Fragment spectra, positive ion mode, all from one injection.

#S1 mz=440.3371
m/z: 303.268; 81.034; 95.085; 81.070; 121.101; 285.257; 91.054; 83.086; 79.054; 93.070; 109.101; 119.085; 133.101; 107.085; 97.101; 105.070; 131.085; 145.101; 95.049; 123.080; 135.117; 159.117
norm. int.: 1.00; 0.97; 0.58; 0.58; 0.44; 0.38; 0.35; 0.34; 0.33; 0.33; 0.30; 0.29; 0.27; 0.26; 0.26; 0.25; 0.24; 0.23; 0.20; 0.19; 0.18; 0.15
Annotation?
Ion C25H46NO5+, likely [M+NH4]+ of C25H42O5; structure open. Likely class: Fatty Acyls. Estimated probability 0.98. It comes off at 10.4 min.
Peak formulas, by exact mass: 79.054 C6H7+; 81.034 C5H5O+; 81.070 C6H9+; 83.086 C6H11+; 91.054 C7H7+; 93.070 C7H9+; 95.049 C6H7O+; 95.085 C7H11+; 97.101 C7H13+; 105.070 C8H9+; 107.085 C8H11+; 109.101 C8H13+; 119.085 C9H11+; 123.080 C8H11O+; 131.085 C10H11+; 145.101 C11H13+; 159.117 C12H15+; 303.268 C21H35O+

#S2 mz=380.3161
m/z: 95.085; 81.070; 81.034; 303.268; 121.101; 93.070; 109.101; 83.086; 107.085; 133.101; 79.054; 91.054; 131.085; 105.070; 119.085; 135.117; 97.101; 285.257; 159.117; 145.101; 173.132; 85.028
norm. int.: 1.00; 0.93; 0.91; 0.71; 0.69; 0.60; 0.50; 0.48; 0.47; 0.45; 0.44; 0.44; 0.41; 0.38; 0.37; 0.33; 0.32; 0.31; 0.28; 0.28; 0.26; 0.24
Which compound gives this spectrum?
The ion is C23H42NO3+. Estimated probability 0.99. It comes off at 10.8 min.
Peak formulas, by exact mass: 79.054 C6H7+; 81.034 C5H5O+; 81.070 C6H9+; 83.086 C6H11+; 85.028 C4H5O2+; 91.054 C7H7+; 93.070 C7H9+; 95.085 C7H11+; 97.101 C7H13+; 105.070 C8H9+; 107.085 C8H11+; 109.101 C8H13+; 119.085 C9H11+; 131.085 C10H11+; 145.101 C11H13+; 159.117 C12H15+; 173.132 C13H17+; 285.257 C21H33+; 303.268 C21H35O+

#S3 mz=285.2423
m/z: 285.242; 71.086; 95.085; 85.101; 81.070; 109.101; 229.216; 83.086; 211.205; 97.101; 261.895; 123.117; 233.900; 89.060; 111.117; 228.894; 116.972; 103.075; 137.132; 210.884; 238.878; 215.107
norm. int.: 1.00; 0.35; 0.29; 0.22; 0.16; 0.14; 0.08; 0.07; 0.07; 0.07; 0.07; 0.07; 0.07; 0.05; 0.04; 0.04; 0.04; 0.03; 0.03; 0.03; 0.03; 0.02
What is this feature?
The ion is C17H33O3+. Estimated probability 1.00. It comes off at 11.1 min.
Peak formulas, by exact mass: 71.086 C5H11+; 81.070 C6H9+; 83.086 C6H11+; 85.101 C6H13+; 95.085 C7H11+; 97.101 C7H13+; 103.075 C5H11O2+; 109.101 C8H13+; 111.117 C8H15+; 137.132 C10H17+; 211.205 C14H27O+; 229.216 C14H29O2+; 285.242 C17H33O3+ precursor

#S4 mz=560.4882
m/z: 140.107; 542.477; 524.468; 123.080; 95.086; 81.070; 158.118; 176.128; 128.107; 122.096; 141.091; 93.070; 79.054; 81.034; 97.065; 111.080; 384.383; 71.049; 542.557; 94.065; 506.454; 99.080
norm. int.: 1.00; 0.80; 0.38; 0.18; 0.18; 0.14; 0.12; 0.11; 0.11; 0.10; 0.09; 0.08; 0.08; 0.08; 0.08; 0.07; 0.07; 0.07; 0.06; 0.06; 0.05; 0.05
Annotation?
C32H66NO6+ fits the precursor and fragments; [M+H]+ of C32H65NO6. Structure not assigned. It comes off at 11.0 min.
Peak formulas, by exact mass: 71.049 C4H7O+; 79.054 C6H7+; 81.034 C5H5O+; 81.070 C6H9+; 93.070 C7H9+; 94.065 C6H8N+; 95.086 C7H11+; 97.065 C6H9O+; 99.080 C6H11O+; 111.080 C7H11O+; 122.096 C8H12N+; 123.080 C8H11O+; 128.107 C7H14NO+; 140.107 C8H14NO+; 141.091 C8H13O2+; 158.118 C8H16NO2+; 176.128 C8H18NO3+; 384.383 C24H50NO2+; 524.468 C32H62NO4+; 542.477 C32H64NO5+

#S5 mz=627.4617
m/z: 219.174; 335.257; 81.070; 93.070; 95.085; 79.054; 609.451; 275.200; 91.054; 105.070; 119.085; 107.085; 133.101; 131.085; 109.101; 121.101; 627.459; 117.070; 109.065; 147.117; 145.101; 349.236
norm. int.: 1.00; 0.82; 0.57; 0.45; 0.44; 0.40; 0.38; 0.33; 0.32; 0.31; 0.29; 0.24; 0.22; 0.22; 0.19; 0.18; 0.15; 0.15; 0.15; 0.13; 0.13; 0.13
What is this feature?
Ion formula probably C39H63O6+. Estimated probability 0.76. It comes off at 10.4 min.
Peak formulas, by exact mass: 79.054 C6H7+; 81.070 C6H9+; 91.054 C7H7+; 93.070 C7H9+; 95.085 C7H11+; 105.070 C8H9+; 107.085 C8H11+; 109.065 C7H9O+; 109.101 C8H13+; 117.070 C9H9+; 119.085 C9H11+; 131.085 C10H11+; 145.101 C11H13+; 219.174 C15H23O+; 275.200 C18H27O2+; 335.257 C21H35O3+; 609.451 C39H61O5+; 627.459 C39H63O6+ precursor

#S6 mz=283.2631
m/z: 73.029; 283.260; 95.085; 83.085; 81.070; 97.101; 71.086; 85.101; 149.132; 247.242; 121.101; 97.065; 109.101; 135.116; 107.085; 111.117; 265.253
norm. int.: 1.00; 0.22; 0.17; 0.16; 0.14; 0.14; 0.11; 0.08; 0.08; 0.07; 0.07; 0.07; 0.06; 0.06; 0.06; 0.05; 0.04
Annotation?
The ion is C18H35O2+. Estimated probability 1.00. It comes off at 10.8 min.
Peak formulas, by exact mass: 71.086 C5H11+; 73.029 C3H5O2+; 81.070 C6H9+; 83.085 C6H11+; 85.101 C6H13+; 95.085 C7H11+; 97.065 C6H9O+; 97.101 C7H13+; 107.085 C8H11+; 109.101 C8H13+; 111.117 C8H15+; 149.132 C11H17+; 247.242 C18H31+; 265.253 C18H33O+; 283.260 C18H35O2+ precursor

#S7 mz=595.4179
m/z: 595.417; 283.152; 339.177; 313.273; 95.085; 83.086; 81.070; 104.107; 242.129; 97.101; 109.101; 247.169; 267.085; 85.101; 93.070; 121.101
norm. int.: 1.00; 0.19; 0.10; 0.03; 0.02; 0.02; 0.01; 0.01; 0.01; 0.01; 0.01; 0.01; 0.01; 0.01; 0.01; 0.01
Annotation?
Ion C32H60NaO8+, likely [M+Na]+ of C32H60O8; structure open. Estimated probability 0.94. It comes off at 10.8 min.
Peak formulas, by exact mass: 81.070 C6H9+; 83.086 C6H11+; 85.101 C6H13+; 93.070 C7H9+; 95.085 C7H11+; 97.101 C7H13+; 109.101 C8H13+; 247.169 C16H23O2+; 283.152 C13H24NaO5+; 313.273 C19H37O3+; 339.177 C16H28NaO6+; 595.417 C32H60NaO8+ precursor

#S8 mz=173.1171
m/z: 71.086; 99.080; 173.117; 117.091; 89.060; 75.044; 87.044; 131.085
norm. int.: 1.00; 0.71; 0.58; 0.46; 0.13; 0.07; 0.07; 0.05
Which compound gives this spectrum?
The ion is C9H17O3+. Estimated probability 1.00. It comes off at 11.1 min.
Peak formulas, by exact mass: 71.086 C5H11+; 75.044 C3H7O2+; 87.044 C4H7O2+; 89.060 C4H9O2+; 99.080 C6H11O+; 117.091 C6H13O2+; 173.117 C9H17O3+ precursor

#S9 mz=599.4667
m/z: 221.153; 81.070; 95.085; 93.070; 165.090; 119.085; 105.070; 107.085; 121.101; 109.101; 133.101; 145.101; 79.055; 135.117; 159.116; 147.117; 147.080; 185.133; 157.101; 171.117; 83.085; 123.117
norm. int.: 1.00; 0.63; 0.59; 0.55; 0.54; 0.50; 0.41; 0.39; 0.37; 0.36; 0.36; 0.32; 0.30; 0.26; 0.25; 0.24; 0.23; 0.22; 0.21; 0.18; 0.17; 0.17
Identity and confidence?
Ion C38H63O5+; neutral C38H62O5, RDBE 8; structure open. It comes off at 10.8 min.
Peak formulas, by exact mass: 79.055 C6H7+; 81.070 C6H9+; 83.085 C6H11+; 93.070 C7H9+; 95.085 C7H11+; 105.070 C8H9+; 107.085 C8H11+; 109.101 C8H13+; 119.085 C9H11+; 145.101 C11H13+; 147.080 C10H11O+; 157.101 C12H13+; 159.116 C12H15+; 165.090 C10H13O2+; 171.117 C13H15+; 185.133 C14H17+; 221.153 C14H21O2+

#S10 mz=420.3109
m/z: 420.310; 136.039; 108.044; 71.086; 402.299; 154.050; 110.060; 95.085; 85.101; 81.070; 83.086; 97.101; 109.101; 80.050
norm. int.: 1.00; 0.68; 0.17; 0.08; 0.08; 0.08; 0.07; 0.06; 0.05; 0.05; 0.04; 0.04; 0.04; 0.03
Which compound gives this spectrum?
The ion is C25H42NO4+. Likely class: Benzene and substituted derivatives. Estimated probability 1.00. It comes off at 10.7 min.
Peak formulas, by exact mass: 71.086 C5H11+; 80.050 C5H6N+; 81.070 C6H9+; 83.086 C6H11+; 85.101 C6H13+; 95.085 C7H11+; 97.101 C7H13+; 108.044 C6H6NO+; 109.101 C8H13+; 110.060 C6H8NO+; 136.039 C7H6NO2+; 154.050 C7H8NO3+; 402.299 C25H40NO3+; 420.310 C25H42NO4+ precursor

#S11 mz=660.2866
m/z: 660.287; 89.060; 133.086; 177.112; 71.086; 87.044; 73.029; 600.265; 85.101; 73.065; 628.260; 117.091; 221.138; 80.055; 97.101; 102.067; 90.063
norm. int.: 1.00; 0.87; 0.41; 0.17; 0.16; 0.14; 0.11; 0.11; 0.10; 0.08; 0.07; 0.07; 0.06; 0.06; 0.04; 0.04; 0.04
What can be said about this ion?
Level 4: C30H46NO15+. It comes off at 11.0 min.
Peak formulas, by exact mass: 71.086 C5H11+; 73.029 C3H5O2+; 73.065 C4H9O+; 85.101 C6H13+; 87.044 C4H7O2+; 89.060 C4H9O2+; 97.101 C7H13+; 117.091 C6H13O2+; 177.112 C8H17O4+; 221.138 C10H21O5+; 600.265 C28H42NO13+; 628.260 C29H42NO14+; 660.287 C30H46NO15+ precursor

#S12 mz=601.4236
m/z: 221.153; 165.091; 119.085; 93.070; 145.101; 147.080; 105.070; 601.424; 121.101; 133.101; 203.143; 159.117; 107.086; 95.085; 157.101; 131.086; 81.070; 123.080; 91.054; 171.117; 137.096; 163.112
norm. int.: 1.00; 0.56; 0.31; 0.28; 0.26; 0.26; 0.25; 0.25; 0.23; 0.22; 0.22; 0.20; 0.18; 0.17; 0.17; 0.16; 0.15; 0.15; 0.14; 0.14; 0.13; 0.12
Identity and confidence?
The ion is C40H57O4+. Likely class: Prenol lipids. Estimated probability 1.00. It comes off at 10.7 min.
Peak formulas, by exact mass: 81.070 C6H9+; 91.054 C7H7+; 93.070 C7H9+; 95.085 C7H11+; 105.070 C8H9+; 107.086 C8H11+; 119.085 C9H11+; 123.080 C8H11O+; 131.086 C10H11+; 137.096 C9H13O+; 145.101 C11H13+; 147.080 C10H11O+; 157.101 C12H13+; 159.117 C12H15+; 163.112 C11H15O+; 165.091 C10H13O2+; 171.117 C13H15+; 203.143 C14H19O+; 221.153 C14H21O2+; 601.424 C40H57O4+ precursor

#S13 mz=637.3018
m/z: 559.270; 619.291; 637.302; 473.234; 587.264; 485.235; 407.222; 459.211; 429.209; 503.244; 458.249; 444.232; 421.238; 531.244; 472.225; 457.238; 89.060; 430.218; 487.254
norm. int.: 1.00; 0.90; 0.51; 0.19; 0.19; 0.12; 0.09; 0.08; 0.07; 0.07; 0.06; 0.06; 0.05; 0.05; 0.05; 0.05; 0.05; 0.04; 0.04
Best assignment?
Ion C37H41N4O6+, likely [M+H]+ of C37H40N4O6; structure open. Likely class: Tetrapyrroles and derivatives. Estimated probability 0.96. It comes off at 11.0 min.
Peak formulas, by exact mass: 444.232 C32H30NO+; 458.249 C33H32NO+; 473.234 C31H29N4O+; 485.235 C34H31NO2+•; 487.254 C25H35N4O6+; 503.244 C32H31N4O2+; 559.270 C35H35N4O3+; 587.264 C36H35N4O4+; 619.291 C37H39N4O5+; 637.302 C37H41N4O6+ precursor

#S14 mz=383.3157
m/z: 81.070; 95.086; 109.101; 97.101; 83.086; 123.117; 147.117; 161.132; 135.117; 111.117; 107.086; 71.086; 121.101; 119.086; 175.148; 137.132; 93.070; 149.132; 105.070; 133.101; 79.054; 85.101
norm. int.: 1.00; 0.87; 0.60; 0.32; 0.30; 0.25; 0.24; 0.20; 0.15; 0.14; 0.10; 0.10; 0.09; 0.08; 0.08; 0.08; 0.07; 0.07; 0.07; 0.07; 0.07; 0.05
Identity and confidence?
The ion is C23H43O4+. Estimated probability 1.00. It comes off at 10.8 min.
Peak formulas, by exact mass: 71.086 C5H11+; 79.054 C6H7+; 81.070 C6H9+; 83.086 C6H11+; 85.101 C6H13+; 93.070 C7H9+; 95.086 C7H11+; 97.101 C7H13+; 105.070 C8H9+; 107.086 C8H11+; 109.101 C8H13+; 111.117 C8H15+; 119.086 C9H11+; 137.132 C10H17+; 149.132 C11H17+; 161.132 C12H17+; 175.148 C13H19+

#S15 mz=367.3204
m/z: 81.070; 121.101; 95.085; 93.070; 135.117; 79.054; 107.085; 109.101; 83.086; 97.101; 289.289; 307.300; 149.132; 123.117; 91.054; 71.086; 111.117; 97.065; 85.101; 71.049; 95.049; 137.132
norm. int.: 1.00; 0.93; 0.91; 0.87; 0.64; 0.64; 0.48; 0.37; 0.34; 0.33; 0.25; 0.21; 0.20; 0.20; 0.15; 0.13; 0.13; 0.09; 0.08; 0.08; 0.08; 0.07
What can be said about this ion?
The ion is C23H43O3+. Estimated probability 0.99. It comes off at 10.5 min.
Peak formulas, by exact mass: 71.049 C4H7O+; 71.086 C5H11+; 79.054 C6H7+; 81.070 C6H9+; 83.086 C6H11+; 85.101 C6H13+; 91.054 C7H7+; 93.070 C7H9+; 95.049 C6H7O+; 95.085 C7H11+; 97.065 C6H9O+; 97.101 C7H13+; 107.085 C8H11+; 109.101 C8H13+; 111.117 C8H15+; 137.132 C10H17+; 149.132 C11H17+; 289.289 C21H37+; 307.300 C21H39O+

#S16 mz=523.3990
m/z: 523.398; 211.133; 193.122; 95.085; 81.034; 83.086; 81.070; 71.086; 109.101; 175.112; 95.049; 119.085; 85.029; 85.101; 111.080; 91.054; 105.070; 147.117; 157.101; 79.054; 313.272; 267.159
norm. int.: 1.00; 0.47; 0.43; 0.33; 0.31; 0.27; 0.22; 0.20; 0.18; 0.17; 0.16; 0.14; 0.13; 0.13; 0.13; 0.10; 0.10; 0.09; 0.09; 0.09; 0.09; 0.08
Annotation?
The ion is C31H55O6+. Estimated probability 0.93. It comes off at 10.4 min.
Peak formulas, by exact mass: 71.086 C5H11+; 79.054 C6H7+; 81.034 C5H5O+; 81.070 C6H9+; 83.086 C6H11+; 85.029 C4H5O2+; 85.101 C6H13+; 91.054 C7H7+; 95.049 C6H7O+; 95.085 C7H11+; 105.070 C8H9+; 109.101 C8H13+; 111.080 C7H11O+; 119.085 C9H11+; 157.101 C12H13+; 175.112 C12H15O+; 193.122 C12H17O2+; 211.133 C12H19O3+; 267.159 C15H23O4+; 313.272 C19H37O3+; 523.398 C31H55O6+ precursor

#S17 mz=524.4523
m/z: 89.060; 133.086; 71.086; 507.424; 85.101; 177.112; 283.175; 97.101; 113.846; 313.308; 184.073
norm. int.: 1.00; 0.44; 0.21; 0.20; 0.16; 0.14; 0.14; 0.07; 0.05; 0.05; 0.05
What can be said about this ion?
Ion C28H62NO7+, likely [M+NH4]+ of C28H58O7; structure open. Likely class: Organooxygen compounds. Estimated probability 0.97. It comes off at 10.5 min.
Peak formulas, by exact mass: 71.086 C5H11+; 85.101 C6H13+; 97.101 C7H13+; 283.175 C12H27O7+; 507.424 C28H59O7+
Candidates for C28H58O7 [M+NH4]+, with the chance of each: CCCCCCCCCCCCCCCCOCCOCCOCCOCCOCCOCCO (49%); other (51%)

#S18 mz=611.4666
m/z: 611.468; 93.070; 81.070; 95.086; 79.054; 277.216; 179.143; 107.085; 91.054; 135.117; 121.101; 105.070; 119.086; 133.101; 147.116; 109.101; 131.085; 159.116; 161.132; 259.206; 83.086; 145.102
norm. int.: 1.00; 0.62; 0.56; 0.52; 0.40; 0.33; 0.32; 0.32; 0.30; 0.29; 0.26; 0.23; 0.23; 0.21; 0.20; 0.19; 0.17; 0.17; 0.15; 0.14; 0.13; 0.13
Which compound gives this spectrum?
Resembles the [M+H-H2O]+ spectrum of DG 36:6 (m/z 595.4721); the precursor differs by +O. Ion formula C39H63O5+. Most simply an extra oxygen (hydroxylated or oxidized form), position undetermined. The formula is firmer than the structure. It comes off at 11.0 min.
Peak formulas, by exact mass: 79.054 C6H7+; 81.070 C6H9+; 83.086 C6H11+; 91.054 C7H7+; 93.070 C7H9+; 95.086 C7H11+; 105.070 C8H9+; 107.085 C8H11+; 109.101 C8H13+; 119.086 C9H11+; 131.085 C10H11+; 145.102 C11H13+; 159.116 C12H15+; 161.132 C12H17+; 179.143 C12H19O+; 277.216 C18H29O2+; 611.468 C39H63O5+ precursor

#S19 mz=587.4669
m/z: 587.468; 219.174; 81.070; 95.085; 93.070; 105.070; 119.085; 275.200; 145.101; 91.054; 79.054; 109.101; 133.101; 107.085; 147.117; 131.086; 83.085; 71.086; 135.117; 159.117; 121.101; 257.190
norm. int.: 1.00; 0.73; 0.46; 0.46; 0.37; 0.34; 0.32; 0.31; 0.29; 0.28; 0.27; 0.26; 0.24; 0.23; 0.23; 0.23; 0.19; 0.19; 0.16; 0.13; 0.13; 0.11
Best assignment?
Ion formula probably C37H63O5+. Another ion of the same compound would help confirm this. Estimated probability 0.75. It comes off at 10.4 min.
Peak formulas, by exact mass: 71.086 C5H11+; 79.054 C6H7+; 81.070 C6H9+; 83.085 C6H11+; 91.054 C7H7+; 93.070 C7H9+; 95.085 C7H11+; 105.070 C8H9+; 107.085 C8H11+; 109.101 C8H13+; 119.085 C9H11+; 131.086 C10H11+; 145.101 C11H13+; 159.117 C12H15+; 219.174 C15H23O+; 257.190 C18H25O+; 275.200 C18H27O2+; 587.468 C37H63O5+ precursor

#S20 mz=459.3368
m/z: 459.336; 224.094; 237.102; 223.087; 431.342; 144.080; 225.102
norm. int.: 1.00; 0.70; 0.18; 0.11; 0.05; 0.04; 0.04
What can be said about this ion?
Formula C31H42N2O ([M+H]+), rings plus double bonds: 12. No structure assigned. It comes off at 10.8 min.
Peak formulas, by exact mass: 144.080 C10H10N+; 223.087 C14H11N2O+; 224.094 C14H12N2O+•; 225.102 C14H13N2O+; 237.102 C15H13N2O+; 431.342 C30H43N2+; 459.336 C31H43N2O+ precursor

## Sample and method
Organisms in the study include: Homo sapiens, Solanum lycopersicum
Mass spectrometer: Q Exactive
Group: mixture percent fecal 1_fecal 2_tomato_serum: 25_0_75_0
Method: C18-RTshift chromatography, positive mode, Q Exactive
Material: mixture of extracts
Extract: 70/30 methanol/water, SPE
Project: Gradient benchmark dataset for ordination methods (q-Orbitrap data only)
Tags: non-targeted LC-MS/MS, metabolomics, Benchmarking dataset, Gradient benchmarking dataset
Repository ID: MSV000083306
